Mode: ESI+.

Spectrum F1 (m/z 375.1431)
- 75.0253 <55>
- 107.0485 <64> [C7H7O+]
- 123.0437 <330> [C7H7O2+]
- 135.0291 <48> [C4H7O5+]
- 137.0596 <999> [C8H9O2+]
- 137.8238 <56>
- 138.1025 <56>
- 139.0387 <75> [C7H7O3+]
- 149.0597 <85> [C9H9O2+]
- 160.8740 <58>
- 161.0589 <91> [C10H9O2+]
- 167.0699 <384> [C9H11O3+]
- 195.0645 <101> [C10H11O4+]
- 201.0136 <78>
- 207.0646 <67> [C11H11O4+]
- 208.0674 <60>
- 237.1684 <59>
Result: Likely formula C20H22O7 ([M+H]+, ion C20H23O7+). Estimated probability 0.96. Elutes at 7.7 min.

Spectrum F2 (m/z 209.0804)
- 103.0541 <65> [C8H7+]
- 123.0438 <185> [C7H7O2+ (C4H6O2 lost)]
- 131.0490 <415> [C9H7O+ (C2H6O3 lost)]
- 147.0438 <94> [C9H7O2+ (C2H6O2 lost)]
- 149.0595 <999> [C9H9O2+ (C2H4O2 lost)]
- 150.0628 <67>
- 191.0700 <59> [C11H11O3+ (H2O lost)]
Result: Composition C11H13O4+; not identified further. Estimated probability 1.00. Elutes at 7.8 min.

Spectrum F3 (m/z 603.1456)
- 79.9263 <55>
- 115.9179 <72>
- 123.0442 <218> [C7H7O2+]
- 139.0387 <289> [C7H7O3+]
- 313.0666 <999> [C15H14NaO6+]
Result: Composition C30H28NaO12+; not identified further. Estimated probability 0.94. Elutes at 7.8 min.

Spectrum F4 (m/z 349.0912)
- 75.0258 <45>
- 77.0229 <64> [C2H5O3+]
- 123.0438 <999> [C7H7O2+]
- 139.0389 <243> [C7H7O3+]
- 147.0440 <181> [C9H7O2+]
- 151.0387 <287> [C8H7O3+]
- 163.0386 <49> [C9H7O3+]
- 165.0550 <48> [C9H9O3+]
- 179.0340 <177> [C9H7O4+]
- 181.0495 <150> [C9H9O4+]
- 193.0491 <50> [C10H9O4+]
- 285.0747 <48> [C16H13O5+ (CH2O2 + H2O lost)]
- 303.0856 <469> [C16H15O6+ (CH2O2 lost)]
Result: Likely formula C17H16O8 ([M+H]+, ion C17H17O8+). Estimated probability 0.98. Elutes at 7.9 min.
Chance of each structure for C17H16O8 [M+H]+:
  O=C(O)Cc1c(O)cc(O)c2c1OC(c1ccc(O)c(O)c1)C(O)C2 0.35
  O=C(O)Cc1c(O)cc2c(c1O)CC(O)C(c1ccc(O)c(O)c1)O2 0.08
  not listed 0.57

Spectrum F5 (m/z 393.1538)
- 73.0283 <209> [C3H5O2+]
- 93.0330 <44> [C6H5O+]
- 110.0359 <49>
- 123.0436 <56> [C7H7O2+]
- 125.0595 <844> [C7H9O2+]
- 137.0594 <59> [C8H9O2+]
- 147.0437 <51> [C9H7O2+]
- 149.0230 <79> [C8H5O3+]
- 150.0259 <43>
- 151.0387 <999> [C8H7O3+]
- 179.0699 <666> [C10H11O3+]
- 197.0806 <462> [C10H13O4+]
Result: Composition C20H25O8+; not identified further. Estimated probability 1.00. Elutes at 7.9 min.

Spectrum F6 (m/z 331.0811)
- 91.0540 <230> [C7H7+]
- 98.9839 <236>
- 123.0438 <999> [C7H7O2+]
- 139.0391 <223> [C7H7O3+]
- 149.0229 <133> [C8H5O3+]
- 163.0390 <40> [C9H7O3+]
- 165.0544 <428> [C9H9O3+]
- 176.9859 <93>
- 312.2902 <103>
Result: Composition C17H15O7+; not identified further. Estimated probability 0.98. Elutes at 7.9 min.

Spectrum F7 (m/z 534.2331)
- 137.0597 <999> [C8H9O2+]
- 147.0437 <69> [C9H7O2+]
- 149.0594 <112> [C9H9O2+]
- 161.0595 <76> [C10H9O2+]
- 167.0701 <110> [C9H11O3+]
- 271.0961 <447> [C16H15O4+]
- 285.1110 <109> [C17H17O4+]
- 297.1112 <190> [C18H17O4+]
Result: Likely formula C27H32O10 ([M+NH4]+, ion C27H36NO10+). Estimated probability 0.98. Elutes at 7.9 min.
Chance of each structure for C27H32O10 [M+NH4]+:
  COc1cc(C(O)C(CO)Oc2ccc(C(O)C(CO)c3ccc(O)c(OC)c3)cc2OC)ccc1O 0.44
  COc1cc(C(O)C(CO)Oc2ccc(C(O)C(CO)Oc3ccccc3OC)cc2OC)ccc1O 0.06
  not listed 0.50

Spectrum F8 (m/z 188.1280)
- 55.0545 <130> [C4H7+]
- 57.0700 <74> [C4H9+]
- 67.0542 <213> [C5H7+]
- 69.0697 <59> [C5H9+]
- 71.0490 <57> [C4H7O+]
- 75.0260 <352>
- 79.0541 <270> [C6H7+]
- 80.0857 <93>
- 81.0696 <47> [C6H9+]
- 83.0854 <94> [C6H11+]
- 86.0596 <54> [C4H8NO+]
- 93.0698 <106> [C7H9+ (C2H9NO3 lost)]
- 97.1011 <318> [C7H13+ (C2H5NO3 lost)]
- 102.0369 <399>
- 106.9043 <65>
- 107.0853 <615> [C8H11+ (CH7NO3 lost)]
- 109.1010 <132> [C8H13+ (CH5NO3 lost)]
- 111.0441 <50> [C6H7O2+ (C3H11NO lost)]
- 113.9636 <66>
- 120.0476 <88>
- 124.1121 <332> [C8H14N+ (CH2O2 + H2O lost)]
- 125.0958 <727> [C8H13O+ (CH5NO2 lost)]
- 135.0800 <554> [C9H11O+ (2 H2O + NH3 lost)]
- 142.1227 <357> [C8H16NO+ (CH2O2 lost)]
- 147.0442 <129>
- 152.1066 <678> [C9H14NO+ (2 H2O lost)]
- 153.0905 <412> [C9H13O2+ (H2O + NH3 lost)]
- 170.1170 <999> [C9H16NO2+ (H2O lost)]
- 173.0828 <368>
Result: Likely formula C9H17NO3 ([M+H]+, ion C9H18NO3+). Likely class: Fatty Acyls. Estimated probability 0.94. Elutes at 7.9 min.
Chance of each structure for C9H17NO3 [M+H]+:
  9-amino-9-oxononanoic acid, NC(=O)CCCCCCCC(=O)O 0.52
  8-amino-7-oxononanoic acid, CC(N)C(=O)CCCCCC(=O)O 0.07
  8-amino-2-methyl-8-oxooctanoic acid, CC(CCCCCC(N)=O)C(=O)O 0.05
  not listed 0.36

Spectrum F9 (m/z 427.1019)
- 123.0438 <592> [C7H7O2+]
- 147.0441 <49> [C9H7O2+]
- 241.0491 <92> [C14H9O4+]
- 245.0443 <42> [C13H9O5+]
- 259.0596 <47> [C14H11O5+]
- 263.0542 <78> [C13H11O6+]
- 269.0441 <101> [C15H9O5+]
- 273.0392 <125> [C14H9O6+]
- 275.0544 <166> [C14H11O6+]
- 287.0544 <999> [C15H11O6+]
- 288.0583 <85>
- 299.0536 <46> [C16H11O6+]
- 391.0807 <87> [C22H15O7+ (2 H2O lost)]
- 409.0916 <118> [C22H17O8+ (H2O lost)]
Result: Composition C22H19O9+; not identified further. Estimated probability 0.99. Elutes at 7.9 min.

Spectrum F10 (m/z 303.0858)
- 69.0697 <215> [C5H9+]
- 72.0707 <42>
- 75.0259 <69>
- 103.0270 <52>
- 111.1168 <117>
- 123.0439 <699> [C7H7O2+]
- 136.8280 <54>
- 137.0595 <999> [C8H9O2+]
- 139.0390 <121> [C7H7O3+]
- 151.0390 <95> [C8H7O3+]
- 153.0545 <361> [C8H9O3+]
- 163.0383 <86> [C9H7O3+]
- 197.0437 <71> [C9H9O5+]
- 239.0705 <75> [C15H11O3+ (CH2O2 + H2O lost)]
- 285.0761 <61> [C16H13O5+ (H2O lost)]
- 286.2180 <128>
Result: Likely formula C16H14O6 ([M+H]+, ion C16H15O6+). Estimated probability 0.96. Elutes at 7.9 min.

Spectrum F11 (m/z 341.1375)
- 65.0908 <49>
- 75.0261 <77>
- 123.0439 <203> [C7H7O2+]
- 137.0594 <999> [C8H9O2+]
- 139.0387 <211> [C7H7O3+]
- 174.0674 <59>
- 178.1498 <47>
- 187.0756 <311> [C12H11O2+]
- 189.0904 <113> [C12H13O2+]
- 217.0852 <196> [C13H13O3+]
- 231.0813 <79>
- 261.0925 <55>
- 263.1065 <234> [C18H15O2+ (C2H6O3 lost)]
- 279.1012 <56> [C18H15O3+ (C2H6O2 lost)]
- 291.1016 <542> [C19H15O3+ (CH6O2 lost)]
- 292.1066 <71>
- 296.1031 <58>
- 323.1272 <177> [C20H19O4+ (H2O lost)]
- 331.9291 <49>
- 341.1347 <63> [precursor]
Result: Composition C20H21O5+; not identified further. Estimated probability 1.00. Elutes at 8.0 min.

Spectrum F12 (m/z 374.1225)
- 123.0435 <273> [C7H7O2+]
- 137.0594 <125> [C8H9O2+]
- 175.0388 <46> [C10H7O3+]
- 177.0547 <344> [C10H9O3+]
- 205.0493 <999> [C11H9O4+]
- 206.0526 <43>
- 207.0653 <119> [C11H11O4+]
- 217.0495 <173> [C12H9O4+]
- 222.0754 <164> [C11H12NO4+]
- 229.0491 <74> [C13H9O4+]
- 311.0899 <89> [C18H15O5+ (CH5NO2 lost)]
Result: Composition C19H20NO7+; not identified further. Estimated probability 1.00. Elutes at 8.0 min.
Chance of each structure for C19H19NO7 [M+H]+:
  6-(2-Pyrrolidinone-5-yl)-(-)-epicatechin, O=C1CCC(c2c(O)cc3c(c2O)CC(O)C(c2ccc(O)c(O)c2)O3)N1 0.15
  8-(2-Pyrrolidinone-5-yl)-(-)-epicatechin, O=C1CCC(c2c(O)cc(O)c3c2OC(c2ccc(O)c(O)c2)C(O)C3)N1 0.11
  not listed 0.74

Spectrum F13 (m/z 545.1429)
- 123.0438 <999> [C7H7O2+]
- 124.0474 <44>
- 135.0440 <49> [C8H7O2+]
- 139.0388 <660> [C7H7O3+]
- 163.0387 <122> [C9H7O3+]
- 255.0654 <48> [C15H11O4+]
- 271.0596 <89> [C15H11O5+]
- 273.0751 <202> [C15H13O5+]
Result: Composition C30H25O10+; not identified further. Estimated probability 0.99. Elutes at 8.0 min.

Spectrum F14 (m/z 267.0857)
- 98.9839 <318>
- 123.0436 <103> [C7H7O2+]
- 131.0491 <269> [C9H7O+]
- 143.0484 <45> [C10H7O+]
- 149.0594 <700> [C9H9O2+]
- 161.0594 <290> [C10H9O2+]
- 163.0384 <55> [C9H7O3+]
- 175.0755 <116> [C11H11O2+ (C2H4O4 lost)]
- 177.0910 <41> [C11H13O2+ (C2H2O4 lost)]
- 185.0586 <105> [C12H9O2+ (CH6O4 lost)]
- 187.0748 <151> [C12H11O2+ (CH4O4 lost)]
- 195.1010 <112> [C11H15O3+ (C2O3 lost)]
- 203.0698 <345> [C12H11O3+ (CH2O2 + H2O lost)]
- 213.0548 <144> [C13H9O3+ (3 H2O lost)]
- 231.0419 <53>
- 231.0646 <999> [C13H11O4+ (2 H2O lost)]
- 232.0687 <123>
- 249.0749 <184> [C13H13O5+ (H2O lost)]
- 249.1120 <52>
Result: Composition C13H15O6+; not identified further. Estimated probability 1.00. Elutes at 8.0 min.

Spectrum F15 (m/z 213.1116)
- 81.0331 <56> [C5H5O+]
- 95.0851 <56> [C7H11+]
- 107.0490 <417> [C7H7O+]
- 113.9635 <75>
- 123.0441 <127> [C7H7O2+ (C4H10O2 lost)]
- 135.0802 <231> [C9H11O+ (C2H6O3 lost)]
- 163.0752 <297> [C10H11O2+ (CH6O2 lost)]
- 167.0700 <999> [C9H11O3+ (C2H6O lost)]
- 168.0735 <71>
- 195.1016 <210> [C11H15O3+ (H2O lost)]
Result: Composition C11H17O4+; not identified further. Estimated probability 1.00. Elutes at 8.0 min.

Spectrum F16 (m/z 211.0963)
- 81.0331 <49> [C5H5O+]
- 91.0541 <57> [C7H7+]
- 105.0333 <282> [C7H5O+]
- 123.0437 <42> [C7H7O2+ (C4H8O2 lost)]
- 133.1007 <41> [C10H13+ (CH2O4 lost)]
- 137.0596 <999> [C8H9O2+ (C3H6O2 lost)]
- 147.0438 <90> [C9H7O2+ (C2H8O2 lost)]
- 149.0595 <664> [C9H9O2+ (C2H6O2 lost)]
- 150.0626 <47>
- 151.0387 <120> [C8H7O3+ (C3H8O lost)]
- 151.0751 <93> [C9H11O2+ (C2H4O2 lost)]
- 167.0701 <493> [C9H11O3+ (C2H4O lost)]
- 181.0859 <43> [C10H13O3+ (CH2O lost)]
- 193.0491 <55>
- 193.0866 <172>
- 211.0963 <57> [precursor]
Result: Composition C11H15O4+; not identified further. Estimated probability 1.00. Elutes at 8.1 min.

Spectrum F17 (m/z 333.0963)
- 54.0424 <56>
- 89.9315 <59>
- 123.0437 <999> [C7H7O2+]
- 136.0811 <72>
- 137.0594 <405> [C8H9O2+]
- 139.0387 <147> [C7H7O3+]
- 147.0439 <390> [C9H7O2+]
- 149.0592 <257> [C9H9O2+]
- 163.0384 <738> [C9H7O3+]
- 165.0547 <156> [C9H9O3+]
- 167.0697 <552> [C9H11O3+]
- 180.9577 <62>
- 181.0490 <504> [C9H9O4+]
- 239.2607 <75>
- 257.2763 <67>
- 296.8711 <73>
- 297.0769 <83>
Result: Likely formula C17H16O7 ([M+H]+, ion C17H17O7+). Estimated probability 0.96. Elutes at 8.1 min.

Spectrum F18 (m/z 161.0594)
- 74.0419 <89>
- 75.0260 <496>
- 84.9595 <94>
- 92.0525 <367>
- 103.0543 <81> [C8H7+ (C2H2O2 lost)]
- 105.0698 <999> [C8H9+ (C2O2 lost)]
- 106.0731 <62>
- 113.9634 <190>
- 115.0541 <253> [C9H7+ (CH2O2 lost)]
- 117.0700 <69> [C9H9+ (CO2 lost)]
- 118.0318 <618>
- 133.0646 <924> [C9H9O+ (CO lost)]
- 134.0680 <93>
- 136.0424 <131>
- 161.0597 <235> [precursor]
Result: Composition C10H9O2+; not identified further. Estimated probability 1.00. Elutes at 8.1 min.

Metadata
Listed for the study as a whole: Aspergillaceae sp., Meruliaceae sp.
Mass spectrometer: Q Exactive Plus
This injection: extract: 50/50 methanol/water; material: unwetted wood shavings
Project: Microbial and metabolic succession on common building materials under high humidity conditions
Keywords: metabolomics, built environment, wood
